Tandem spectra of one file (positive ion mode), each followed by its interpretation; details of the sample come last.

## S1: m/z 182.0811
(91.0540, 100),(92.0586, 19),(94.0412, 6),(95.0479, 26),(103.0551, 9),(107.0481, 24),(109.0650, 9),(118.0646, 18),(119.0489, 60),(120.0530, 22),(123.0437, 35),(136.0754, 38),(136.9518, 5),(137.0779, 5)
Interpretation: Level 3: C9H11NO3 | [M+H]+ | Tyrosine or isomer | NC(Cc1ccc(O)cc1)C(=O)O The spectrum does not separate it from 3-Hydroxyphenylalanine (NC(Cc1cccc(O)c1)C(=O)O). Compound class: Carboxylic acids and derivatives. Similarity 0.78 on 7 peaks. Eluted at 25 s.
Assigned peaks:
91.0540 C7H7+ loss of C2H5NO3
107.0481 C7H7O+ loss of C2H5NO2
119.0489 C8H7O+ loss of CH5NO2
123.0437 C7H7O2+ loss of C2H5NO
136.0754 C8H10NO+ loss of CH2O2

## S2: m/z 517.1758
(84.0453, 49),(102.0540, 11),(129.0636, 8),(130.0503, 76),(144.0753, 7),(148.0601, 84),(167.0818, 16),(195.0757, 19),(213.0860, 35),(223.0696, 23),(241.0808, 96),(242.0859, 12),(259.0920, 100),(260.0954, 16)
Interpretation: The ion is C20H29N4O12+. Likely class: Carboxylic acids and derivatives. (p = 0.92). Eluted at 27 s.
Assigned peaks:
102.0540 C4H8NO2+
130.0503 C5H8NO3+
148.0601 C5H10NO4+
167.0818 C8H11N2O2+
195.0757 C9H11N2O3+
213.0860 C9H13N2O4+
241.0808 C10H13N2O5+
259.0920 C10H15N2O6+

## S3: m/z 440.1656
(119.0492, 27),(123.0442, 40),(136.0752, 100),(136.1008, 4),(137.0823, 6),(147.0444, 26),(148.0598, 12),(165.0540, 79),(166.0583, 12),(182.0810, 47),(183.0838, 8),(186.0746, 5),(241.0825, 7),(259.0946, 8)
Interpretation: Ion C19H26N3O9+, likely [M+H]+ of C19H25N3O9; structure open. (p = 0.97). Eluted at 28 s.
Candidates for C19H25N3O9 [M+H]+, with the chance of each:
0.43 Glu-Glu-Tyr, NC(CCC(=O)O)C(=O)NC(CCC(=O)O)C(=O)NC(Cc1ccc(O)cc1)C(=O)O
0.57 something else
Assigned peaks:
119.0492 C8H7O+
123.0442 C7H7O2+
136.0752 C8H10NO+
147.0444 C9H7O2+
148.0598 C5H10NO4+
165.0540 C9H9O3+
182.0810 C9H12NO3+
241.0825 C10H13N2O5+ loss of C9H13NO4

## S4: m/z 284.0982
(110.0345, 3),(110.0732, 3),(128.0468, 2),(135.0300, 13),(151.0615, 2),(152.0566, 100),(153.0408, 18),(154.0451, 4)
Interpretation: Ion C10H14N5O5+, likely [M+H]+ of C10H13N5O5; structure open. Likely class: Purine nucleosides. (p = 0.98). Eluted at 31 s.
Candidates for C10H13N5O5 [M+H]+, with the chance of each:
0.42 Guanosine, Nc1nc2c(ncn2C2OC(CO)C(O)C2O)c(=O)[nH]1
0.58 something else
Assigned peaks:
135.0300 C5H3N4O+ loss of C5H11NO4
152.0566 C5H6N5O+ loss of C5H8O4
153.0408 C5H5N4O2+ loss of C5H9NO3

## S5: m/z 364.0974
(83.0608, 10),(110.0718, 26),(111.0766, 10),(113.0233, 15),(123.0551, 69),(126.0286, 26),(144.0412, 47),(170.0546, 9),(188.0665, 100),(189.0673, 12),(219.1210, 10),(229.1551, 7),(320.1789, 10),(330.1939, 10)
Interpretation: Ion C12H18N3O10+, likely [M+H]+ of C12H17N3O10; structure open. Likely class: Organooxygen compounds. (p = 0.90). Eluted at 38 s.
Candidates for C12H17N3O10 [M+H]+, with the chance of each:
0.48 O=C(O)C1OC(OCCn2c([N+](=O)[O-])cnc2CO)C(O)C(O)C1O
0.08 O=C(O)C1OC(OCc2ncc([N+](=O)[O-])n2CCO)C(O)C(O)C1O (in silico)
0.44 something else
Assigned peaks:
83.0608 C4H7N2+
110.0718 C5H8N3+
113.0233 C5H5O3+
123.0551 C6H7N2O+
188.0665 C6H10N3O4+ loss of C6H8O6

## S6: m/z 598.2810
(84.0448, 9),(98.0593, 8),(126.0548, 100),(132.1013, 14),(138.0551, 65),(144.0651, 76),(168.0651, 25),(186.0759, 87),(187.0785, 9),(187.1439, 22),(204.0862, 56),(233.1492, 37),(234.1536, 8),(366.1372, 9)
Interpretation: Ion C24H44N3O14+, likely [M+H]+ of C24H43N3O14; structure open. Likely class: Organooxygen compounds. (p = 0.97). Eluted at 54 s.
Candidates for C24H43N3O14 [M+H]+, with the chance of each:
0.08 CCC(C)C(NC(=O)C(N)C(C)OC1OC(CO)C(O)C(OC2OC(CO)C(O)C(O)C2O)C1NC(C)=O)C(=O)O (in silico)
0.04 CC(=O)NC1C(OC(C)C(N)C(=O)NC(CC(C)C)C(=O)O)OC(CO)C(O)C1OC1OC(CO)C(O)C(O)C1O (in silico)
0.88 something else
Assigned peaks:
84.0448 C4H6NO+
98.0593 C5H8NO+
126.0548 C6H8NO2+
132.1013 C6H14NO2+
138.0551 C7H8NO2+
144.0651 C6H10NO3+
168.0651 C8H10NO3+
186.0759 C8H12NO4+
187.1439 C9H19N2O2+
204.0862 C8H14NO5+
233.1492 C10H21N2O4+
366.1372 C14H24NO10+

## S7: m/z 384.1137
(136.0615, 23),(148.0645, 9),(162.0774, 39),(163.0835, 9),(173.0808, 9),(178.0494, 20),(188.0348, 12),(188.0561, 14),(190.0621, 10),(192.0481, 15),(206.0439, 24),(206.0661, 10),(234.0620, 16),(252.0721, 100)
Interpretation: [M+H]+ of C14H17N5O8. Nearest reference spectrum S-N6-succinyladenosine, O=C(O)CC(Nc1ncnc2c1ncn2C1OC(CO)C(O)C1O)C(=O)O; the fit is partial, so an isomer is as likely. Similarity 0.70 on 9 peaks. Eluted at 60 s.
Assigned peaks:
136.0615 C5H6N5+
162.0774 C7H8N5+
234.0620 C9H8N5O3+ loss of C5H10O5
252.0721 C9H10N5O4+ loss of C5H8O4

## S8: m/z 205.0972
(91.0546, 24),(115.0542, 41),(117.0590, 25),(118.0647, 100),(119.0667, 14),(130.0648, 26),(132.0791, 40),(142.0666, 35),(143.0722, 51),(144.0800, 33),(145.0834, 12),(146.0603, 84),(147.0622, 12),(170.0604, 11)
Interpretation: Formula C11H12N2O2, ion [M+H]+. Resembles Tryptophan (NC(Cc1c[nH]c2ccccc12)C(=O)O) but not peak for peak; possibly an isomer. Eluted at 67 s.
Assigned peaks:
91.0546 C7H7+ loss of C4H6N2O2
115.0542 C9H7+ loss of C2H6N2O2
118.0647 C8H8N+ loss of C3H5NO2
130.0648 C9H8N+ loss of C2H5NO2
143.0722 C10H9N+•
144.0800 C10H10N+ loss of CH3NO2
146.0603 C9H8NO+ loss of C2H5NO
170.0604 C11H8NO+ loss of H2O + NH3

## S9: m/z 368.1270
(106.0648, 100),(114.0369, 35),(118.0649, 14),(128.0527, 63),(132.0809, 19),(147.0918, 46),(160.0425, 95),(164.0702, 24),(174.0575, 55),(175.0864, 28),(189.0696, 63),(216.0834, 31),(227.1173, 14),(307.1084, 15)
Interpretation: Ion C16H22N3O5S+, likely [M+H]+ of C16H21N3O5S; structure open. Likely class: Carboxylic acids and derivatives. (p = 0.96). Eluted at 81 s.
Candidates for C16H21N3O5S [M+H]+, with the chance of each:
0.48 CC1(C)SC(C(NC(=O)C(N)c2ccccc2)C(=O)O)NC1C(=O)O
0.52 something else
Assigned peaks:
106.0648 C7H8N+
114.0369 C5H8NS+
118.0649 C8H8N+
128.0527 C6H10NS+
132.0809 C9H10N+
147.0918 C9H11N2+
160.0425 C6H10NO2S+
164.0702 C9H10NO2+
174.0575 C7H12NO2S+ loss of C9H10N2O3
175.0864 C10H11N2O+ loss of C6H11NO4S
216.0834 C13H14NS+ loss of C3H8N2O5
227.1173 C14H15N2O+ loss of C2H7NO4S

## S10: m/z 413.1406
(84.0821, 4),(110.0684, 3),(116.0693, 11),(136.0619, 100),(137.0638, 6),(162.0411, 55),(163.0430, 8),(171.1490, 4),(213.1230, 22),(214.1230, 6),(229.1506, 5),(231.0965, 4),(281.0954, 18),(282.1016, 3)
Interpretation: C15H20N6O8, [M+H]+: N6-Threonylcarbamoyladenosine or an isomer (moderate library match). CC(O)C(NC(=O)Nc1ncnc2c1ncn2C1OC(CO)C(O)C1O)C(=O)O. (Nucleosides, nucleotides, and analogues > Purine nucleosides). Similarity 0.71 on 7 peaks. Eluted at 104 s.
Assigned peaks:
136.0619 C5H6N5+
162.0411 C6H4N5O+

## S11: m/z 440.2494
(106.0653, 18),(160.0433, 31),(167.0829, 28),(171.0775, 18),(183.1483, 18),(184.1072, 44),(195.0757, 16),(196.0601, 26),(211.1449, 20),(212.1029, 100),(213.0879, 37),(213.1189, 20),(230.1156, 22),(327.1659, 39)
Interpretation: Ion C20H34N5O6+, likely [M+H]+ of C20H33N5O6; structure open. (p = 0.92). Eluted at 104 s.
Candidates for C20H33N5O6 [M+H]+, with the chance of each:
0.07 CCC(C)C(N)C(=O)N1CCCC1C(=O)NC(CC(N)=O)C(=O)N1CCCC1C(=O)O (in silico)
0.05 CC(C)CC(N)C(=O)N1CCCC1C(=O)NC(CC(N)=O)C(=O)N1CCCC1C(=O)O (in silico)
0.88 something else
Assigned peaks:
106.0653 C7H8N+
183.1483 C10H19N2O+
184.1072 C8H14N3O2+
195.0757 C9H11N2O3+
196.0601 C9H10NO4+
211.1449 C11H19N2O2+
212.1029 C9H14N3O3+
213.0879 C9H13N2O4+
213.1189 C5H17N4O5+
327.1659 C14H23N4O5+ loss of C6H11NO

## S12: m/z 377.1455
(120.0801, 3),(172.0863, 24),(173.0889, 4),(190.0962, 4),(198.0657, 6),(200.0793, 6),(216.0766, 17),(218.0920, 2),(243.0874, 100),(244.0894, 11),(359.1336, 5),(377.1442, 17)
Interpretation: [M+H]+ of C17H20N4O6. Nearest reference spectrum Riboflavin, Cc1cc2nc3c(=O)[nH]c(=O)nc-3n(CC(O)C(O)C(O)CO)c2cc1C; the fit is partial, so an isomer is as likely. Eluted at 111 s.
Assigned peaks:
172.0863 C10H10N3+
190.0962 C10H12N3O+ loss of C7H9NO5
198.0657 C11H8N3O+ loss of C6H13NO5
216.0766 C11H10N3O2+ loss of C6H11NO4
218.0920 C11H12N3O2+ loss of C6H9NO4
377.1442 C17H21N4O6+ (precursor)

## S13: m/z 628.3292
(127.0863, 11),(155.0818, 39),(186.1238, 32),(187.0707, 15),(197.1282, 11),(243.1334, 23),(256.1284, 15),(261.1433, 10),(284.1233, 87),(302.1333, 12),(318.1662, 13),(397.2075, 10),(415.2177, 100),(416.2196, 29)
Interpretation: Ion C27H46N7O10+, likely [M+H]+ of C27H45N7O10; structure open. (p = 0.98). Eluted at 113 s.
Candidates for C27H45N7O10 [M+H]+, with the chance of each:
0.08 CCC(C)C(NC(=O)C(CCC(=O)O)NC(=O)CNC(=O)C1CCCN1C(=O)C(NC(=O)C(N)CC(N)=O)C(C)C)C(=O)O (in silico)
0.03 CC(C)CC(NC(=O)C(CCC(=O)O)NC(=O)CNC(=O)C1CCCN1C(=O)C(NC(=O)C(N)CC(N)=O)C(C)C)C(=O)O (in silico)
0.89 something else
Assigned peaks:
127.0863 C6H11N2O+
155.0818 C7H11N2O2+
186.1238 C8H16N3O2+
187.0707 C7H11N2O4+
197.1282 C10H17N2O2+
243.1334 C11H19N2O4+
256.1284 C11H18N3O4+
261.1433 C11H21N2O5+
284.1233 C12H18N3O5+
302.1333 C12H20N3O6+
415.2177 C18H31N4O7+

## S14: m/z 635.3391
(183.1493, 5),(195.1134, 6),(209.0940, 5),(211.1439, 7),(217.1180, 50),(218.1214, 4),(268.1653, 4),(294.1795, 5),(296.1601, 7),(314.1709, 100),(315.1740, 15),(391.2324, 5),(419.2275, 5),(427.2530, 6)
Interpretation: Ion C30H47N6O9+, likely [M+H]+ of C30H46N6O9; structure open. Likely class: Polypeptides. (p = 0.92). Eluted at 113 s.
Candidates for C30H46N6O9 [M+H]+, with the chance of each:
0.13 CC(C)CC(NC(=O)C1CCCN1C(=O)C1CCC(=O)N1)C(=O)N1CCCC1C(=O)N1CCCC1C(=O)NC(C(=O)O)C(C)O (in silico)
0.03 CCC(C)C(NC(=O)C1CCCN1C(=O)C1CCC(=O)N1)C(=O)N1CCCC1C(=O)N1CCCC1C(=O)NC(C(=O)O)C(C)O (in silico)
0.84 something else
Assigned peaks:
183.1493 C10H19N2O+
195.1134 C10H15N2O2+
211.1439 C11H19N2O2+
217.1180 C9H17N2O4+
296.1601 C14H22N3O4+
314.1709 C14H24N3O5+

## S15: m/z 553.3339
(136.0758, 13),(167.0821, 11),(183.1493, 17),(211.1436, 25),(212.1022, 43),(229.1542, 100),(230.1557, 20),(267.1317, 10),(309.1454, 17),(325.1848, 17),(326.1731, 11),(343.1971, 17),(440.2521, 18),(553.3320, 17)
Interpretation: Ion C26H45N6O7+, likely [M+H]+ of C26H44N6O7; structure open. (p = 0.96). Eluted at 118 s.
Assigned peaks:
136.0758 C8H10NO+
167.0821 C8H11N2O2+
183.1493 C10H19N2O+
211.1436 C11H19N2O2+
212.1022 C9H14N3O3+
229.1542 C11H21N2O3+
309.1454 C15H21N2O5+
325.1848 C15H25N4O4+
326.1731 C17H26O6+•
343.1971 C15H27N4O5+
553.3320 C26H45N6O7+ (precursor)

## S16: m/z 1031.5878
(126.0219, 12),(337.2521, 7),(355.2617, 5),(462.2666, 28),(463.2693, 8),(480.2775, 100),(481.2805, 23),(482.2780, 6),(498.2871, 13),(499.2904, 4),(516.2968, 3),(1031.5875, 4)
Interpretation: The ion is C52H91N2O14S2+. Likely class: Steroids and steroid derivatives. (p = 1.00). Eluted at 126 s.
Candidates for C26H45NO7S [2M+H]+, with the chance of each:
0.30 taurohyocholic acid, CC(CCC(=O)NCCS(=O)(=O)O)C1CCC2C3C(O)C(O)C4CC(O)CCC4(C)C3CCC12C
0.70 something else
Assigned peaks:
126.0219 C2H8NO3S+
355.2617 C24H35O2+
1031.5875 C52H91N2O14S2+ (precursor)

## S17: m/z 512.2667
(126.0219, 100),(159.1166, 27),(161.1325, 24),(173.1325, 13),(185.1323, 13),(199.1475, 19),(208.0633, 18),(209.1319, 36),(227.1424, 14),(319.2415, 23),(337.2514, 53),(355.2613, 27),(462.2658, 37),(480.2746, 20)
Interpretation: The ion is C26H42NO7S+. Likely class: Steroids and steroid derivatives. (p = 0.99). Eluted at 127 s.
Assigned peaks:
126.0219 C2H8NO3S+
159.1166 C12H15+
161.1325 C12H17+
173.1325 C13H17+
185.1323 C14H17+
199.1475 C15H19+
208.0633 C7H14NO4S+
209.1319 C16H17+
227.1424 C16H19O+
319.2415 C24H31+ loss of C2H11NO7S
337.2514 C24H33O+ loss of C2H9NO6S
355.2613 C24H35O2+ loss of C2H7NO5S

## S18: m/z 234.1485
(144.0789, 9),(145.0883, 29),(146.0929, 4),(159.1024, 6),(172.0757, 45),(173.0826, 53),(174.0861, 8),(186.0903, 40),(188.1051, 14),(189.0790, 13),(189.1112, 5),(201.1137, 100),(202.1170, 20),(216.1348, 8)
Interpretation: The ion is C14H20NO2+. Likely class: Indoles and derivatives. (p = 1.00). Eluted at 129 s.
Assigned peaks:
145.0883 C10H11N+•
172.0757 C11H10NO+ loss of C3H10O
173.0826 C11H11NO+•
186.0903 C12H12NO+ loss of C2H8O
201.1137 C13H15NO+•

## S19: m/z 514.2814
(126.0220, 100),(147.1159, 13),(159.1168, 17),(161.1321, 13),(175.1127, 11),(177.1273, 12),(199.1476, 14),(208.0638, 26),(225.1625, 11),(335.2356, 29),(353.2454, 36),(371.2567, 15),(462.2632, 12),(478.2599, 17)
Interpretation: Ion C26H44NO7S+, likely [M+H]+ of C26H43NO7S; structure open. Likely class: Steroids and steroid derivatives. (p = 0.71). Eluted at 131 s.
Candidates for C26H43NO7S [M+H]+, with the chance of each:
0.08 CC(CCC(=O)NCCS(=O)(=O)O)C1CCC2C3C(=O)C(O)C4CC(O)CCC4(C)C3CCC12C (in silico)
0.03 7-oxo-taurodeoxycholate, CC(CCC(=O)NCCS(=O)(=O)O)C1CCC2C3C(=O)CC4CC(O)CCC4(C)C3CC(O)C12C
0.89 something else
Assigned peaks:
126.0220 C2H8NO3S+
147.1159 C11H15+
159.1168 C12H15+
161.1321 C12H17+
177.1273 C12H17O+
199.1476 C15H19+
208.0638 C7H14NO4S+
225.1625 C17H21+
335.2356 C24H31O+ loss of C2H13NO6S
353.2454 C24H33O2+ loss of C2H11NO5S
371.2567 C24H35O3+ loss of C2H9NO4S
478.2599 C26H40NO5S+ loss of 2 H2O

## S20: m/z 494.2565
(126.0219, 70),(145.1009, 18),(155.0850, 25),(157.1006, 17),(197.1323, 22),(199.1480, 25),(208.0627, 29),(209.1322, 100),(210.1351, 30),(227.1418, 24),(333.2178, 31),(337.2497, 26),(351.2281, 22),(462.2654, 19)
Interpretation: The ion is C26H40NO6S+. (p = 0.97). Eluted at 132 s.
Candidates, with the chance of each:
0.12 CC(CCC(=O)NCCS(=O)(=O)O)C1CCC2C3C(O)CC4=CC(=O)CCC4(C)C3CC(O)C12C as [M+H-H2O]+ (in silico)
0.09 CC(CCC(=O)NCCS(=O)(=O)O)C1CCC2C3C=CC4=CC(=O)CCC4(C)C3CC(O)C12C as [M+H]+ (in silico)
0.79 something else
Assigned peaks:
126.0219 C2H8NO3S+
145.1009 C11H13+
155.0850 C12H11+
157.1006 C12H13+
197.1323 C15H17+
199.1480 C15H19+
208.0627 C7H14NO4S+
209.1322 C16H17+
227.1418 C16H19O+

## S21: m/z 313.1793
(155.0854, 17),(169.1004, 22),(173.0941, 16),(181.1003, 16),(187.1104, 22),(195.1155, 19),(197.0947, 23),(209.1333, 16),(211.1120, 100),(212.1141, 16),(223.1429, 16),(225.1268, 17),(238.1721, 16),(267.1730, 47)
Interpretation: The ion is C20H25O3+. (p = 1.00). Eluted at 134 s.
Assigned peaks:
155.0854 C12H11+ loss of C8H14O3
169.1004 C13H13+ loss of C7H12O3
181.1003 C14H13+ loss of C6H12O3
187.1104 C13H15O+ loss of C7H10O2
195.1155 C15H15+ loss of C5H10O3
197.0947 C14H13O+ loss of C6H12O2
209.1333 C16H17+ loss of C4H8O3
211.1120 C15H15O+ loss of C5H10O2
225.1268 C16H17O+ loss of C4H8O2
238.1721 C18H22+•
267.1730 C19H23O+ loss of CH2O2

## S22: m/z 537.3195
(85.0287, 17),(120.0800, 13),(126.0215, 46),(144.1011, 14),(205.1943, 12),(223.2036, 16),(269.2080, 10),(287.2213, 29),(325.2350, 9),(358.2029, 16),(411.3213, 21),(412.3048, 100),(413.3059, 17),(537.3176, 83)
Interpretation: Ion C25H49N2O8S+, likely [M+H]+ of C25H48N2O8S; structure open. (p = 0.92). Eluted at 139 s.
Candidates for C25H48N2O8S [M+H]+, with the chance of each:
0.22 C[N+](C)(C)CC(CC(=O)[O-])OC(=O)CCCCCCCCCCCCCCC(=O)NCCS(=O)(=O)O (in silico)
0.78 something else
Assigned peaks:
85.0287 C4H5O2+
120.0800 C8H10N+
126.0215 C2H8NO3S+
144.1011 C7H14NO2+
205.1943 C15H25+
287.2213 C16H31O4+
325.2350 C19H33O4+
358.2029 C18H32NO4S+ loss of C7H17NO4
411.3213 C23H43N2O4+ loss of C2H6O4S
412.3048 C23H42NO5+ loss of C2H7NO3S
537.3176 C25H49N2O8S+ (precursor)

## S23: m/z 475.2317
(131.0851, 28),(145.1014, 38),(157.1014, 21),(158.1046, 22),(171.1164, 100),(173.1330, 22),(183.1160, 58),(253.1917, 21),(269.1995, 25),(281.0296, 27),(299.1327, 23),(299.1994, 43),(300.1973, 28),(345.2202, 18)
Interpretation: The ion is C26H35O8+. (p = 0.97). Eluted at 145 s.
Assigned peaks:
131.0851 C10H11+
145.1014 C11H13+
157.1014 C12H13+
171.1164 C13H15+
173.1330 C13H17+
183.1160 C14H15+
281.0296 C12H9O8+ loss of C14H26
299.1994 C20H27O2+ loss of C6H8O6
345.2202 C25H29O+ loss of CH6O7

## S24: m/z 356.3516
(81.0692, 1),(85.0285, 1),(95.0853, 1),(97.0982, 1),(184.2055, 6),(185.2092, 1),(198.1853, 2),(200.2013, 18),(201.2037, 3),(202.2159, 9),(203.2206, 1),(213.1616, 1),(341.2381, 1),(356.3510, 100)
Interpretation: The ion is C22H46NO2+. (p = 0.98). Eluted at 147 s.
Assigned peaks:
85.0285 C4H5O2+
95.0853 C7H11+
184.2055 C12H26N+ loss of C10H20O2
198.1853 C12H24NO+ loss of C10H22O
200.2013 C12H26NO+ loss of C10H20O
202.2159 C12H28NO+ loss of C10H18O
356.3510 C22H46NO2+ (precursor)

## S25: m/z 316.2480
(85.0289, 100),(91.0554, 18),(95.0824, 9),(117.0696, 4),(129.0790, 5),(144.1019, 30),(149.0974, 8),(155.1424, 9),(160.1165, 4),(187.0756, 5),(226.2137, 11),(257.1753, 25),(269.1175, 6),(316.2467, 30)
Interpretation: CAR 10:0, C17H33NO4, [M+H]+; acylcarnitine by its class-specific fragments. Eluted at 156 s.
Assigned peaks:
85.0289 C4H5O2+
117.0696 C9H9+ loss of C8H25NO4
144.1019 C7H14NO2+ loss of C10H20O2
155.1424 C10H19O+ loss of C7H15NO3
257.1753 C14H25O4+ loss of C3H9N
316.2467 C17H34NO4+ (precursor)

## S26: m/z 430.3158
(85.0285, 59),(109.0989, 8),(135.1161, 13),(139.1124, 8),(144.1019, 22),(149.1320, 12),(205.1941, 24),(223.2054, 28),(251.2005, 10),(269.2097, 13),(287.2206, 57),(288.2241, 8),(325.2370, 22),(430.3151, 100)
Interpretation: CAR 16:1;O2, C23H43NO6, [M+H]+; acylcarnitine by its class-specific fragments. Eluted at 159 s.
Assigned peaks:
85.0285 C4H5O2+
135.1161 C10H15+
139.1124 C9H15O+
144.1019 C7H14NO2+
149.1320 C11H17+
205.1941 C15H25+
223.2054 C15H27O+
251.2005 C16H27O2+ loss of C7H17NO4
269.2097 C16H29O3+ loss of C7H15NO3
287.2206 C16H31O4+ loss of C7H13NO2
325.2370 C19H33O4+ loss of C4H11NO2
430.3151 C23H44NO6+ (precursor)

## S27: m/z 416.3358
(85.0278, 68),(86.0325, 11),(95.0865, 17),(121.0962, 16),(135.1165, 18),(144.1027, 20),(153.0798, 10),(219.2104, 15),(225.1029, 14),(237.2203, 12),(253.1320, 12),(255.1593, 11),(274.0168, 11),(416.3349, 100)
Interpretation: Fragments are those of a acylcarnitine. Mass fits CAR 16:0;O, C23H45NO5, as [M+H]+. The places of the oxygens and of any double bond are not determined. Eluted at 165 s.
Assigned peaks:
85.0278 C4H5O2+
135.1165 C10H15+
144.1027 C7H14NO2+
219.2104 C16H27+ loss of C7H19NO5
237.2203 C16H29O+ loss of C7H17NO4
416.3349 C23H46NO5+ (precursor)

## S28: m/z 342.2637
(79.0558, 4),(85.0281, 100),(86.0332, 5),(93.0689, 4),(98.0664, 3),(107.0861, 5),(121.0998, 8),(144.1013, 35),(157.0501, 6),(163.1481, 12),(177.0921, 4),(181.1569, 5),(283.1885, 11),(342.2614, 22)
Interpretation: acylcarnitine; CAR 12:1; C19H35NO4; [M+H]+. Eluted at 167 s.
Assigned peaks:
85.0281 C4H5O2+
93.0689 C7H9+
107.0861 C8H11+
144.1013 C7H14NO2+ loss of C12H22O2
157.0501 C7H9O4+ loss of C12H27N
163.1481 C12H19+ loss of C7H17NO4
283.1885 C16H27O4+ loss of C3H9N
342.2614 C19H36NO4+ (precursor)

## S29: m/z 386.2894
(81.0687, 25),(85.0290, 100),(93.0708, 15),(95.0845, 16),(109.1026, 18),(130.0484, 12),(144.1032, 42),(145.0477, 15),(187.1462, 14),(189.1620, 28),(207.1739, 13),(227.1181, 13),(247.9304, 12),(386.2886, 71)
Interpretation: Level 3: CAR 14:1;O | C21H39NO5 | [M+H]+. Eluted at 168 s.
Assigned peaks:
85.0290 C4H5O2+
95.0845 C7H11+
207.1739 C14H23O+ loss of C7H17NO4
386.2886 C21H40NO5+ (precursor)

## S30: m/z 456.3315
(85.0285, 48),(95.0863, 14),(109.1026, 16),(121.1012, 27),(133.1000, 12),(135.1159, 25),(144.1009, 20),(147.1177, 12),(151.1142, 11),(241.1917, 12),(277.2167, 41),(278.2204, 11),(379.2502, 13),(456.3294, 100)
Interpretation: CAR 18:2;O2, C25H45NO6, [M+H]+; acylcarnitine by its class-specific fragments. The places of the oxygens and of any double bond are not determined. Eluted at 171 s.
Assigned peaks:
85.0285 C4H5O2+
95.0863 C7H11+
121.1012 C9H13+
133.1000 C10H13+
135.1159 C10H15+
144.1009 C7H14NO2+
277.2167 C18H29O2+ loss of C7H17NO4
456.3294 C25H46NO6+ (precursor)

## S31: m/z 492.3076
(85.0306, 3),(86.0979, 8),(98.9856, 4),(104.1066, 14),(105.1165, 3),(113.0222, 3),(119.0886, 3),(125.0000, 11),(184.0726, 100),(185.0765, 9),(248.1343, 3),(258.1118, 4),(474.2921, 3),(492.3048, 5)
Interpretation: Level 3: LPC 16:2 | C24H46NO7P | [M+H]+. Eluted at 179 s.
Assigned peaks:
104.1066 C5H14NO+
125.0000 C2H6O4P+
184.0726 C5H15NO4P+
258.1118 C15H16NO3+
492.3048 C24H47NO7P+ (precursor)

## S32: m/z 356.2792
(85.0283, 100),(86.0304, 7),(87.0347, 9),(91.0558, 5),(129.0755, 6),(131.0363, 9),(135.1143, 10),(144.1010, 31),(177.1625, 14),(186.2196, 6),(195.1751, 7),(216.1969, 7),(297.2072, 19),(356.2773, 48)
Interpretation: acylcarnitine; CAR 13:1; C20H37NO4; [M+H]+. Double-bond position and branching are not determined. Eluted at 181 s.
Assigned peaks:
85.0283 C4H5O2+
144.1010 C7H14NO2+
177.1625 C13H21+ loss of C7H17NO4
195.1751 C13H23O+ loss of C7H15NO3
297.2072 C17H29O4+ loss of C3H9N
356.2773 C20H38NO4+ (precursor)

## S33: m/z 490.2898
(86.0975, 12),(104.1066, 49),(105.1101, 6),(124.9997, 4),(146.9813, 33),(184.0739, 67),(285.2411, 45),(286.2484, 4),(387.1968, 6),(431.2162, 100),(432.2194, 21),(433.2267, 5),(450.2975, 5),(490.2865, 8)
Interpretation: Level 3: C22H46NO7P | [M+Na]+ | LPC 14:0 or isomer. Branching and the place of the chain on the backbone are not determined. Belongs to lysophosphatidylcholine. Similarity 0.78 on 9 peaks. Eluted at 183 s.
Assigned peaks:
104.1066 C5H14NO+
146.9813 C2H5NaO4P+
285.2411 C17H33O3+
431.2162 C19H37NaO7P+ loss of C3H9N
490.2865 C22H46NNaO7P+ (precursor)

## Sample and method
Sample origin: Mus musculus
Instrument: impact
Genotype: ApoE knockout
Material: feces
Project: ApoE-Knockout Mice Hypoxia Antibiotics
